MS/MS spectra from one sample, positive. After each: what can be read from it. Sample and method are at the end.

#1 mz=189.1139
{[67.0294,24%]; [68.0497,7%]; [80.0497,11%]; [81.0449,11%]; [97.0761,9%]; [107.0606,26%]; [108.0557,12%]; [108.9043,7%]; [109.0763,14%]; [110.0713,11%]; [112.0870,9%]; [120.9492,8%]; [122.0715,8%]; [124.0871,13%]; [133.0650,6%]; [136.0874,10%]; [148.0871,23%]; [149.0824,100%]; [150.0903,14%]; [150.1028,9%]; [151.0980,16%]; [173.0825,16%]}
Ion formula C10H13N4+; adduct and structure open. This ion alone may not settle the call. RT = 7.1 min.
Annotated peaks: 67.0294: C3H3N2+ | 68.0497: C4H6N+ | 80.0497: C5H6N+ | 81.0449: C4H5N2+ | 97.0761: C5H9N2+ | 107.0606: C6H7N2+ | 108.0557: C5H6N3+ | 109.0763: C6H9N2+ | 110.0713: C5H8N3+ | 112.0870: C5H10N3+ | 122.0715: C6H8N3+ | 124.0871: C6H10N3+ | 136.0874: C7H10N3+ | 148.0871: C8H10N3+ | 149.0824: C7H9N4+ | 150.0903: C7H10N4+• | 150.1028: C8H12N3+ | 151.0980: C7H11N4+ | 173.0825: C9H9N4+

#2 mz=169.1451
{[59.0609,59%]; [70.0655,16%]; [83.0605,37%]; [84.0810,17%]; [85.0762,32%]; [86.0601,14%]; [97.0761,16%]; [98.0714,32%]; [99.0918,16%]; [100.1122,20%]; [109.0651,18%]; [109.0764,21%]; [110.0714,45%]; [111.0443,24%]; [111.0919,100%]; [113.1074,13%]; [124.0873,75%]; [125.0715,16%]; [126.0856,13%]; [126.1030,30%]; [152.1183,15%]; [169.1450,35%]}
C8H17N4+; most likely C8H16N4 as [M+H]+. No structure assigned. RT = 7.2 min.
Annotated peaks: 59.0609: C2H7N2+ | 70.0655: C4H8N+ | 83.0605: C4H7N2+ | 84.0810: C5H10N+ | 85.0762: C4H9N2+ | 97.0761: C5H9N2+ | 98.0714: C4H8N3+ | 99.0918: C5H11N2+ | 100.1122: C6H14N+ | 109.0764: C6H9N2+ | 110.0714: C5H8N3+ | 111.0919: C6H11N2+ | 113.1074: C6H13N2+ | 124.0873: C6H10N3+ | 126.1030: C6H12N3+ | 152.1183: C8H14N3+ | 169.1450: precursor

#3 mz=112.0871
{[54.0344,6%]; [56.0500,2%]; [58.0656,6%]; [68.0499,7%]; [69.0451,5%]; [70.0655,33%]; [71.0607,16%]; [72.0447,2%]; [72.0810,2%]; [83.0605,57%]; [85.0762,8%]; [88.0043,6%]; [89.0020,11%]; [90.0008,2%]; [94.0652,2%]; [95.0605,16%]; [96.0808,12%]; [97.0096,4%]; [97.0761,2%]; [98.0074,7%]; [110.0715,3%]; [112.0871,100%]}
C5H10N3+; most likely C5H9N3 as [M+H]+. No structure assigned. RT = 7.2 min.
Annotated peaks: 54.0344: C3H4N+ | 56.0500: C3H6N+ | 58.0656: C3H8N+ | 68.0499: C4H6N+ | 69.0451: C3H5N2+ | 70.0655: C4H8N+ | 71.0607: C3H7N2+ | 72.0810: C4H10N+ | 83.0605: C4H7N2+ | 85.0762: C4H9N2+ | 95.0605: C5H7N2+ | 112.0871: precursor

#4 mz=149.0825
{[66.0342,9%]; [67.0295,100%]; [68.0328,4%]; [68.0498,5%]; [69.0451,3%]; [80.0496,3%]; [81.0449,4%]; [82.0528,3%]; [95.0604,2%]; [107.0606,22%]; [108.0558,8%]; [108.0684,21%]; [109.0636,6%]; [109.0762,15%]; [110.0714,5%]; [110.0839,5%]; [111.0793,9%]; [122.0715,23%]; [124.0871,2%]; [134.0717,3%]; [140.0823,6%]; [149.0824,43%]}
Ion formula C7H9N4+; adduct and structure open. RT = 7.2 min.
Annotated peaks: 66.0342: C4H4N+ | 67.0295: C3H3N2+ | 68.0498: C4H6N+ | 81.0449: C4H5N2+ | 107.0606: C6H7N2+ | 108.0558: C5H6N3+ | 108.0684: C6H8N2+• | 109.0762: C6H9N2+ | 110.0714: C5H8N3+ | 122.0715: C6H8N3+ | 149.0824: precursor

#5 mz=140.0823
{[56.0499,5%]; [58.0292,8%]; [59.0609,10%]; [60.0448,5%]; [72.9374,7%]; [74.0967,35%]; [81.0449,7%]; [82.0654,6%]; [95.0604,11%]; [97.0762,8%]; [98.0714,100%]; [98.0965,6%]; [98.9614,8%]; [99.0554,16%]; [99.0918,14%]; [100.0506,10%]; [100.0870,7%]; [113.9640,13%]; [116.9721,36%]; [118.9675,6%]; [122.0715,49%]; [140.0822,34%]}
C6H10N3O+; most likely C6H9N3O as [M+H]+. No structure assigned. RT = 7.1 min.
Annotated peaks: 56.0499: C3H6N+ | 58.0292: C2H4NO+ | 59.0609: C2H7N2+ | 60.0448: C2H6NO+ | 81.0449: C4H5N2+ | 82.0654: C5H8N+ | 95.0604: C5H7N2+ | 97.0762: C5H9N2+ | 98.0714: C4H8N3+ | 99.0554: C4H7N2O+ | 100.0506: C3H6N3O+ | 122.0715: C6H8N3+ | 140.0822: precursor
